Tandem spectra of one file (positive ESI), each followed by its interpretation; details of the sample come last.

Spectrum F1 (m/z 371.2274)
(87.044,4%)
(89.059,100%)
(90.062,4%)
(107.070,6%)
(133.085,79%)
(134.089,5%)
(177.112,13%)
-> Ion formula C16H35O9+; adduct and structure open. Class: Organooxygen compounds. tR 193 s.
Fragment ions: 89.059 C4H9O2+; 107.070 C4H11O3+; 133.085 C6H13O3+; 177.112 C8H17O4+

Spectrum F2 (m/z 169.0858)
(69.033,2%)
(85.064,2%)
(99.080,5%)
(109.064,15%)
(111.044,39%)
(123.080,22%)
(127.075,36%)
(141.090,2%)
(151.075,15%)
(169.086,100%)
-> C9H13O3+; most likely C9H12O3 as [M+H]+. No structure assigned. tR 194 s.
Fragment ions: 69.033 C4H5O+; 85.064 C5H9O+ loss of C4H4O2; 99.080 C6H11O+ loss of C3H2O2; 109.064 C7H9O+ loss of C2H4O2; 111.044 C6H7O2+ loss of C3H6O; 123.080 C8H11O+ loss of CH2O2; 127.075 C7H11O2+ loss of C2H2O; 141.090 C8H13O2+ loss of CO; 151.075 C9H11O2+ loss of H2O; 169.086 C9H13O3+ precursor
Possible structures for C9H12O3 [M+H]+ (probability): 3-methyl-2-(3-oxobutyl)-2H-furan-5-one, CC(=O)CCC1OC(=O)C=C1C, p=13%; 3,5-dimethyl-5-(2-oxopropyl)furan-2-one, CC(=O)CC1(C)C=C(C)C(=O)O1, p=4%; 8-oxaspiro[4.5]decane-7,9-dione, O=C1CC2(CCCC2)CC(=O)O1, p=3%; not listed, p=80%

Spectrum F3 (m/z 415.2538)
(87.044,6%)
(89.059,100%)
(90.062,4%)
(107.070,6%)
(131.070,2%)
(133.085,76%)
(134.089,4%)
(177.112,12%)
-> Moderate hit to Nonaethylene glycol, OCCOCCOCCOCCOCCOCCOCCOCCOCCO; C18H38O10 as [M+H]+. The formula is firmer than the structure. Class: Organic oxygen compounds > Organooxygen compounds. tR 208 s.
Fragment ions: 87.044 C4H7O2+; 89.059 C4H9O2+; 107.070 C4H11O3+; 131.070 C6H11O3+; 133.085 C6H13O3+; 177.112 C8H17O4+

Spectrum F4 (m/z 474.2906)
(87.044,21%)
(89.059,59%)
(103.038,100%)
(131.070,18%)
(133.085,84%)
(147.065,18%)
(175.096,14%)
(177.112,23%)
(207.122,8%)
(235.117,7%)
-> C20H44NO11+; most likely C20H40O11 as [M+NH4]+. No structure assigned. tR 211 s.
Fragment ions: 87.044 C4H7O2+; 89.059 C4H9O2+; 103.038 C4H7O3+; 131.070 C6H11O3+; 133.085 C6H13O3+; 147.065 C6H11O4+; 175.096 C8H15O4+; 177.112 C8H17O4+; 207.122 C9H19O5+; 235.117 C10H19O6+
Possible structures for C20H40O11 [M+NH4]+ (probability): CCOC(=O)COCCOCCOCCOCCOCCOCCOCCOCCO (in silico), p=19%; not listed, p=81%

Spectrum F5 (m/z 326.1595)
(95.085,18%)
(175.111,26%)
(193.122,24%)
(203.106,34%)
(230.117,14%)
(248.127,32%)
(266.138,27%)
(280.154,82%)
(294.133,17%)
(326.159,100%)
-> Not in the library, but it fragments like 3-Pyrrolidineacetic acid, 2-carboxy-4-[(1Z,3E,5R)-5-carboxy-1-methyl-1,3-hexadien-1-yl]-, (2S,3S,4S)- (CC(=CC=CC(C)C(=O)O)C1CNC(C(=O)O)C1CC(=O)O) offset by +14.0157 = +CH2. (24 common, 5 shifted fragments) Ion C16H24NO6+, neutral C16H23NO6. Treat the relationship as a lead only. tR 227 s.
Fragment ions: 95.085 C7H11+; 175.111 C12H15O+; 193.122 C12H17O2+; 203.106 C13H15O2+; 230.117 C14H16NO2+ loss of C2H8O4; 248.127 C14H18NO3+ loss of C2H6O3; 266.138 C14H20NO4+ loss of C2H4O2; 280.154 C15H22NO4+ loss of CH2O2; 294.133 C15H20NO5+ loss of CH4O; 326.159 C16H24NO6+ precursor

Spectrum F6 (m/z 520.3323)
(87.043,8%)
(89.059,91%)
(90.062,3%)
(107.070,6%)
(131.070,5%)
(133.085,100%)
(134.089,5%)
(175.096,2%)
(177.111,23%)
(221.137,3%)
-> Putatively undecaethylene glycol (C22H46O12, [M+NH4]+): OCCOCCOCCOCCOCCOCCOCCOCCOCCOCCOCCO. (Organooxygen compounds). tR 232 s.
Fragment ions: 87.043 C4H7O2+; 89.059 C4H9O2+ (piece *CCOCCO); 131.070 C6H11O3+; 133.085 C6H13O3+ (piece *CCOCCOCCO); 175.096 C8H15O4+; 177.111 C8H17O4+ (piece *CCOCCOCCOCCO); 221.137 C10H21O5+ (piece *CCOCCOCCOCCOCCO)

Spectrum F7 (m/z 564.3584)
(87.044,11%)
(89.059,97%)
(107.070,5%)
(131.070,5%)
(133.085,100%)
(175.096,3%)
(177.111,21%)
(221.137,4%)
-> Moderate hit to dodecaethylene glycol, OCCOCCOCCOCCOCCOCCOCCOCCOCCOCCOCCOCCO; C24H50O13 as [M+NH4]+. The formula is firmer than the structure. Belongs to Organic oxygen compounds / Organooxygen compounds. tR 241 s.
Fragment ions: 87.044 C4H7O2+; 89.059 C4H9O2+; 131.070 C6H11O3+; 133.085 C6H13O3+; 175.096 C8H15O4+; 177.111 C8H17O4+; 221.137 C10H21O5+

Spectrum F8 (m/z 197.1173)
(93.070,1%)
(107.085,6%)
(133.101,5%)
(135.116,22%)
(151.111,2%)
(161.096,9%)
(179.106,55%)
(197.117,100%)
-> Loliolide, C11H16O3, [M+H]+, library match (level 2). SMILES CC1(C)CC(O)CC2(C)OC(=O)C=C12. Class: Organoheterocyclic compounds > Benzofurans. tR 259 s.
Fragment ions: 93.070 C7H9+; 107.085 C8H11+ loss of C3H6O3; 133.101 C10H13+ loss of CH2O2 + H2O; 135.116 C10H15+ loss of CH2O3; 151.111 C10H15O+ loss of CH2O2; 161.096 C11H13O+ loss of 2 H2O; 179.106 C11H15O2+ loss of H2O; 197.117 C11H17O3+ precursor

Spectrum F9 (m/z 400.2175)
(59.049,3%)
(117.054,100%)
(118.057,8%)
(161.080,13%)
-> C16H34NO10+; most likely C16H30O10 as [M+NH4]+. No structure assigned. Class: Carboxylic acids and derivatives. tR 271 s.
Fragment ions: 117.054 C5H9O3+; 161.080 C7H13O4+
Possible structures for C16H30O10 [M+NH4]+ (probability): COC(=O)COCCOCCOCCOCCOCCOCC(=O)OC, p=47%; O=C(O)CCOCCOCCOCCOCCOCCOCCC(=O)O, p=4%; not listed, p=49%

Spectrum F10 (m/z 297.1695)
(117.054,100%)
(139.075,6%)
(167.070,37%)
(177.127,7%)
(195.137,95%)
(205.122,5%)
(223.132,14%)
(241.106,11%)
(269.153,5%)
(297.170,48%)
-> Ion formula probably C16H25O5+. tR 305 s.
Fragment ions: 117.054 C5H9O3+; 139.075 C8H11O2+; 167.070 C9H11O3+; 177.127 C12H17O+; 195.137 C12H19O2+; 205.122 C13H17O2+ loss of C3H8O3; 223.132 C13H19O3+ loss of C3H6O2; 241.106 C12H17O5+ loss of C4H8; 297.170 C16H25O5+ precursor

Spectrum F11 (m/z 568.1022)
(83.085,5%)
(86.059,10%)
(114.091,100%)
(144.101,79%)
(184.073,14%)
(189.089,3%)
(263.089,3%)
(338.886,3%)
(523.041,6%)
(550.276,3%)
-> C24H16F2N7O8+ fits the precursor and fragments; [M+H]+ of C24H15F2N7O8. Structure not assigned. tR 331 s.
Fragment ions: 86.059 C4H8NO+

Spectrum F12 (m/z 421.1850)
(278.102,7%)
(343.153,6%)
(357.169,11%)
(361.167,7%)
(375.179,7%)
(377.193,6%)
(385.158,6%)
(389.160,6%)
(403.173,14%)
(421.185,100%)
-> C22H29O8+; most likely C22H28O8 as [M+H]+. No structure assigned. tR 336 s.
Fragment ions: 343.153 C20H23O5+ loss of C2H6O3; 357.169 C21H25O5+ loss of CH2O2 + H2O; 375.179 C21H27O6+ loss of CH2O2; 403.173 C22H27O7+ loss of H2O; 421.185 C22H29O8+ precursor

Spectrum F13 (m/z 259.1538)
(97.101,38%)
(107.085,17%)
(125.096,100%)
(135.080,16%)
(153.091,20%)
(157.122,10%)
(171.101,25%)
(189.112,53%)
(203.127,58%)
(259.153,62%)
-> Ion formula C13H23O5+; adduct and structure open. tR 338 s.
Fragment ions: 97.101 C7H13+; 107.085 C8H11+; 125.096 C8H13O+; 135.080 C9H11O+; 153.091 C9H13O2+; 157.122 C9H17O2+; 171.101 C9H15O3+ loss of C4H8O2; 189.112 C9H17O4+ loss of C4H6O; 203.127 C10H19O4+ loss of C3H4O; 259.153 C13H23O5+ precursor

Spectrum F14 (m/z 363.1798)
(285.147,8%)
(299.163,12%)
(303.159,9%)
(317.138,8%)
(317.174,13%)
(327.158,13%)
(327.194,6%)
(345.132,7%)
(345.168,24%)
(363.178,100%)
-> C20H27O6+; most likely C20H26O6 as [M+H]+. No structure assigned. tR 340 s.
Fragment ions: 285.147 C18H21O3+ loss of C2H6O3; 299.163 C19H23O3+ loss of CH2O2 + H2O; 317.174 C19H25O4+ loss of CH2O2; 327.158 C20H23O4+ loss of 2 H2O; 345.168 C20H25O5+ loss of H2O; 363.178 C20H27O6+ precursor

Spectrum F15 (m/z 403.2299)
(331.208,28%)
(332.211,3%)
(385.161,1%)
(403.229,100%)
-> Ion formula C18H36NaO8+; adduct and structure open. tR 350 s.
Fragment ions: 331.208 C15H32NaO6+ loss of C3H4O2; 403.229 C18H36NaO8+ precursor

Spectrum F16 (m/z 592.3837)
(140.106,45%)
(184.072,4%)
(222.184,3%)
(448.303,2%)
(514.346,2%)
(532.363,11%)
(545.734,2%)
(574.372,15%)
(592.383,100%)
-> Ion formula C33H54NO8+; adduct and structure open. tR 362 s.
Fragment ions: 140.106 C8H14NO+; 222.184 C14H24NO+; 532.363 C31H50NO6+ loss of C2H4O2; 574.372 C33H52NO7+ loss of H2O; 592.383 C33H54NO8+ precursor

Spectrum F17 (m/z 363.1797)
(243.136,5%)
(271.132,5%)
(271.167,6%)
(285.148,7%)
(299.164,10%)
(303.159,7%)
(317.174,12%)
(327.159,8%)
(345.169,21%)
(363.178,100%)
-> C20H27O6+; most likely C20H26O6 as [M+H]+. No structure assigned. tR 363 s.
Fragment ions: 271.132 C17H19O3+ loss of C3H8O3; 285.148 C18H21O3+ loss of C2H6O3; 299.164 C19H23O3+ loss of CH2O2 + H2O; 303.159 C18H23O4+ loss of C2H4O2; 317.174 C19H25O4+ loss of CH2O2; 327.159 C20H23O4+ loss of 2 H2O; 345.169 C20H25O5+ loss of H2O; 363.178 C20H27O6+ precursor

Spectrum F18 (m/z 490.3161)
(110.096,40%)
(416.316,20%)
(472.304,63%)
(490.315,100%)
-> Ion formula C28H44NO6+; adduct and structure open. tR 363 s.
Fragment ions: 110.096 C7H12N+; 472.304 C28H42NO5+ loss of H2O; 490.315 C28H44NO6+ precursor
Possible structures for C28H43NO6 [M+H]+ (probability): Borrelidin, CC1CC(C)CC(C)C(O)C(C#N)=CC=CCC(C2CCCC2C(=O)O)OC(=O)CC(O)C(C)C1, p=18%; not listed, p=82%

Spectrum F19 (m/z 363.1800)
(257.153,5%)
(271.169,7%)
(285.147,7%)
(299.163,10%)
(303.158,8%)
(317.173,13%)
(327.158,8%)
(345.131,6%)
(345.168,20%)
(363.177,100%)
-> C20H27O6+; most likely C20H26O6 as [M+H]+. No structure assigned. tR 367 s.
Fragment ions: 257.153 C17H21O2+; 271.169 C18H23O2+ loss of C2H4O4; 285.147 C18H21O3+ loss of C2H6O3; 299.163 C19H23O3+ loss of CH2O2 + H2O; 303.158 C18H23O4+ loss of C2H4O2; 317.173 C19H25O4+ loss of CH2O2; 327.158 C20H23O4+ loss of 2 H2O; 345.168 C20H25O5+ loss of H2O; 363.177 C20H27O6+ precursor

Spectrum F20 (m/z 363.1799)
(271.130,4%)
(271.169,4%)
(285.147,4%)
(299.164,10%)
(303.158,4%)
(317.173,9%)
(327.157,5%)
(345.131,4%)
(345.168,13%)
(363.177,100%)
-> C20H27O6+; most likely C20H26O6 as [M+H]+. No structure assigned. tR 371 s.
Fragment ions: 271.169 C18H23O2+ loss of C2H4O4; 285.147 C18H21O3+ loss of C2H6O3; 303.158 C18H23O4+ loss of C2H4O2; 317.173 C19H25O4+ loss of CH2O2; 327.157 C20H23O4+ loss of 2 H2O; 345.168 C20H25O5+ loss of H2O; 363.177 C20H27O6+ precursor

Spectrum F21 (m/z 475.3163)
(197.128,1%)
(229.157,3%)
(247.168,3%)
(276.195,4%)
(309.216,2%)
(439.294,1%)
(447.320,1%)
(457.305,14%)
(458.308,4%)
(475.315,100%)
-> Ion formula C27H43N2O5+; adduct and structure open. tR 376 s.
Fragment ions: 197.128 C10H17N2O2+; 247.168 C16H23O2+; 276.195 C17H26NO2+; 309.216 C17H29N2O3+; 439.294 C27H39N2O3+ loss of 2 H2O; 447.320 C26H43N2O4+ loss of CO; 457.305 C27H41N2O4+ loss of H2O; 475.315 C27H43N2O5+ precursor

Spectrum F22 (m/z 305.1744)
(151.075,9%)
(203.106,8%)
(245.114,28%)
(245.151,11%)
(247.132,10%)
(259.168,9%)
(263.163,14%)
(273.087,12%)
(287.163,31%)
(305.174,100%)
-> Ion formula C18H25O4+; adduct and structure open. tR 389 s.
Fragment ions: 151.075 C9H11O2+; 203.106 C13H15O2+; 247.132 C15H19O3+ loss of C3H6O; 259.168 C17H23O2+ loss of CH2O2; 263.163 C16H23O3+ loss of C2H2O; 287.163 C18H23O3+ loss of H2O; 305.174 C18H25O4+ precursor

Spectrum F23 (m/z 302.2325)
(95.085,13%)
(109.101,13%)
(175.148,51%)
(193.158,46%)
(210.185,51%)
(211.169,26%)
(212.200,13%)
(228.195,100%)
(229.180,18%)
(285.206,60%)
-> Ion formula C16H32NO4+; adduct and structure open. tR 390 s.
Fragment ions: 95.085 C7H11+; 109.101 C8H13+; 175.148 C13H19+; 193.158 C13H21O+; 210.185 C13H24NO+ loss of C3H8O3; 211.169 C13H23O2+ loss of C3H9NO2; 212.200 C13H26NO+ loss of C3H6O3; 228.195 C13H26NO2+ loss of C3H6O2; 229.180 C13H25O3+ loss of C3H7NO; 285.206 C16H29O4+ loss of NH3

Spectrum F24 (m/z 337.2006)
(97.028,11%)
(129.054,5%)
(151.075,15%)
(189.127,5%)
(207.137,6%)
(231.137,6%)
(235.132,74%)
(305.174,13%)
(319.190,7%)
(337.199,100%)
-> Ion formula C19H29O5+; adduct and structure open. tR 395 s.
Fragment ions: 97.028 C5H5O2+; 129.054 C6H9O3+; 151.075 C9H11O2+; 189.127 C13H17O+; 207.137 C13H19O2+; 231.137 C15H19O2+; 235.132 C14H19O3+; 305.174 C18H25O4+ loss of CH4O; 319.190 C19H27O4+ loss of H2O; 337.199 C19H29O5+ precursor

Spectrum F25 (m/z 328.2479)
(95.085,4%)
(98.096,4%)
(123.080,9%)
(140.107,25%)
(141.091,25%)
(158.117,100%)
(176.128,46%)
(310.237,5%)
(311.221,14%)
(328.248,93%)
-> [M+H]+ of C18H33NO4; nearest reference CC(C)CC1NC(=O)CCCCCCCC(C)OC(=O)CC1O, or a close isomer. tR 402 s.
Fragment ions: 123.080 C8H11O+; 140.107 C8H14NO+; 158.117 C8H16NO2+; 176.128 C8H18NO3+; 310.237 C18H32NO3+ loss of H2O; 328.248 C18H34NO4+ precursor

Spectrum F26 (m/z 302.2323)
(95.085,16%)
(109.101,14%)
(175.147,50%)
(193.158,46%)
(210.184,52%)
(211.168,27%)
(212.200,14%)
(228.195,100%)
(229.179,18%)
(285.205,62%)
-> Ion formula C16H32NO4+; adduct and structure open. tR 404 s.
Fragment ions: 95.085 C7H11+; 109.101 C8H13+; 175.147 C13H19+; 193.158 C13H21O+; 210.184 C13H24NO+ loss of C3H8O3; 211.168 C13H23O2+ loss of C3H9NO2; 212.200 C13H26NO+ loss of C3H6O3; 228.195 C13H26NO2+ loss of C3H6O2; 229.179 C13H25O3+ loss of C3H7NO; 285.205 C16H29O4+ loss of NH3

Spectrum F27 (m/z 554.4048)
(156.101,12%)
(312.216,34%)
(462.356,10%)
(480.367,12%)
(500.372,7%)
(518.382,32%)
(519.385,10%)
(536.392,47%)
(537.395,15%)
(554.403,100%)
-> C31H56NO7+; most likely C31H55NO7 as [M+H]+. No structure assigned. tR 434 s.
Fragment ions: 156.101 C8H14NO2+; 312.216 C17H30NO4+; 462.356 C28H48NO4+ loss of C3H8O3; 480.367 C28H50NO5+ loss of C3H6O2; 500.372 C31H50NO4+ loss of 3 H2O; 518.382 C31H52NO5+ loss of 2 H2O; 536.392 C31H54NO6+ loss of H2O; 554.403 C31H56NO7+ precursor

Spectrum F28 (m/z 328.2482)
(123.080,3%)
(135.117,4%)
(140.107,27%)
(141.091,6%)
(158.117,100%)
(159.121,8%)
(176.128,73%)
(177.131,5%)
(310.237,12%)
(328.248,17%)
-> [M+H]+ of C18H33NO4; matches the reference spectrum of OC1CC(=O)OC(C)CCCCCCCC(=O)NC1CC(C)C. tR 470 s.
Fragment ions: 123.080 C8H11O+; 135.117 C10H15+; 140.107 C8H14NO+; 158.117 C8H16NO2+; 176.128 C8H18NO3+; 310.237 C18H32NO3+ loss of H2O; 328.248 C18H34NO4+ precursor

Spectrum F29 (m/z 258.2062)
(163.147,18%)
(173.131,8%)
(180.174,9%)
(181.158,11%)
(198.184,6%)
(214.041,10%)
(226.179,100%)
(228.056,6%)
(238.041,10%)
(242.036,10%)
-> C14H28NO3+; most likely C14H27NO3 as [M+H]+. No structure assigned. Class: Fatty Acyls. tR 479 s.
Fragment ions: 163.147 C12H19+ loss of C2H9NO3; 173.131 C13H17+ loss of CH11NO3; 180.174 C12H22N+ loss of C2H6O3; 181.158 C12H21O+ loss of C2H7NO2; 198.184 C12H24NO+ loss of C2H4O2; 226.179 C13H24NO2+ loss of CH4O
Possible structures for C14H27NO3 [M+H]+ (probability): COC(=O)CCCCCCCCCCCC(N)=O (in silico), p=8%; 14-amino-14-oxotetradecanoic acid, NC(=O)CCCCCCCCCCCCC(=O)O (in silico), p=3%; not listed, p=89%

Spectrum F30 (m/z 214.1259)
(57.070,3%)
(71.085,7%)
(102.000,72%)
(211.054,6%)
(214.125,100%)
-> Octhilinone, CCCCCCCCn1sccc1=O; C11H19NOS, [M+H]+. No standard was run. tR 499 s.
Fragment ions: 71.085 C5H11+ (piece *CCCCC); 102.000 C3H4NOS+; 214.125 C11H20NOS+ precursor
Possible structures for C11H19NOS [M+H]+ (probability): Octhilinone, CCCCCCCCn1sccc1=O, p=97%; not listed, p=3%

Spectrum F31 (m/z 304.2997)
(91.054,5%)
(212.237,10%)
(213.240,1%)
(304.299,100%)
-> Benzododecinium, CCCCCCCCCCCC[N+](C)(C)Cc1ccccc1 or a close isomer (C21H38N, [M]+). Class: Benzene and substituted derivatives. tR 528 s.
Fragment ions: 91.054 C7H7+; 212.237 C14H30N+ loss of C7H8; 304.299 C21H38N+ precursor
Possible structures for C21H38N [M]+ (probability): Benzododecinium, CCCCCCCCCCCC[N+](C)(C)Cc1ccccc1, p=96%; not listed, p=4%

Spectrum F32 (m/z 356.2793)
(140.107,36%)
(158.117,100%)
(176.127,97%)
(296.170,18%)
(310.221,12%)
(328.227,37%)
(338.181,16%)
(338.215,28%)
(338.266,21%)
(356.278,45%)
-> Ion formula C20H38NO4+; adduct and structure open. tR 538 s.
Fragment ions: 140.107 C8H14NO+; 158.117 C8H16NO2+; 176.127 C8H18NO3+; 356.278 C20H38NO4+ precursor

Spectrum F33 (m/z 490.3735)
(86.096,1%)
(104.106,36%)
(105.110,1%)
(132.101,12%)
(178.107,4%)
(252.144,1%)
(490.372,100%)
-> Ion formula C26H52NO7+; adduct and structure open. tR 544 s.
Fragment ions: 104.106 C5H14NO+; 132.101 C6H14NO2+; 178.107 C7H16NO4+; 490.372 C26H52NO7+ precursor

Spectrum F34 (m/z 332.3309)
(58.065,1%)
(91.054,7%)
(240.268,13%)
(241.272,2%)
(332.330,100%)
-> Benzyl-dimethyl-tetradecylammonium, CCCCCCCCCCCCCC[N+](C)(C)Cc1ccccc1 or a close isomer (C23H42N, [M]+). Class: Benzene and substituted derivatives. tR 555 s.
Fragment ions: 58.065 C3H8N+; 91.054 C7H7+; 240.268 C16H34N+ loss of C7H8; 332.330 C23H42N+ precursor
Possible structures for C23H42N [M]+ (probability): Benzyl-dimethyl-tetradecylammonium, CCCCCCCCCCCCCC[N+](C)(C)Cc1ccccc1, p=97%; not listed, p=3%

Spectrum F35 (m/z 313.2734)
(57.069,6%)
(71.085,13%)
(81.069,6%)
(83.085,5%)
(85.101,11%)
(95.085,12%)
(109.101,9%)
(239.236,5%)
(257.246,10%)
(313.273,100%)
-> Ion formula C19H37O3+; adduct and structure open. Class: Glycerolipids. tR 603 s.
Fragment ions: 57.069 C4H9+; 71.085 C5H11+; 81.069 C6H9+; 83.085 C6H11+; 85.101 C6H13+; 95.085 C7H11+; 109.101 C8H13+; 239.236 C16H31O+ loss of C3H6O2; 257.246 C16H33O2+ loss of C3H4O; 313.273 C19H37O3+ precursor

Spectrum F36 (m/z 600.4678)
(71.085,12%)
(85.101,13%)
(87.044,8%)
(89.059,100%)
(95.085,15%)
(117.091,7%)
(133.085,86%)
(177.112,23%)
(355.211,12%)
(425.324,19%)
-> Ion formula C30H66NO10+; adduct and structure open. Class: Organooxygen compounds. tR 665 s.
Fragment ions: 71.085 C5H11+; 85.101 C6H13+; 87.044 C4H7O2+; 89.059 C4H9O2+; 95.085 C7H11+; 117.091 C6H13O2+; 133.085 C6H13O3+; 177.112 C8H17O4+

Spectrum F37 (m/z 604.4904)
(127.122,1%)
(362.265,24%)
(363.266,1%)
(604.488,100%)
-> C35H67NNaO5+; most likely C35H67NO5 as [M+Na]+. No structure assigned. Class: Carboxylic acids and derivatives. This ion alone may not settle the call. tR 671 s.
Fragment ions: 362.265 C20H37NNaO3+; 604.488 C35H67NNaO5+ precursor

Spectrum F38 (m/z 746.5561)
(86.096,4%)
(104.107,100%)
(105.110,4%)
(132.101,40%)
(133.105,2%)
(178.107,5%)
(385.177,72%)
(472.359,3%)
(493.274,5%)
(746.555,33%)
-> C44H76NO8+; most likely C44H75NO8 as [M+H]+. No structure assigned. Class: Glycerolipids. tR 683 s.
Fragment ions: 104.107 C5H14NO+; 132.101 C6H14NO2+; 178.107 C7H16NO4+; 385.177 C26H25O3+; 746.555 C44H76NO8+ precursor

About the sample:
Source given for the study: environmental samples
Instrument: LTQ Orbitrap Elite
Material: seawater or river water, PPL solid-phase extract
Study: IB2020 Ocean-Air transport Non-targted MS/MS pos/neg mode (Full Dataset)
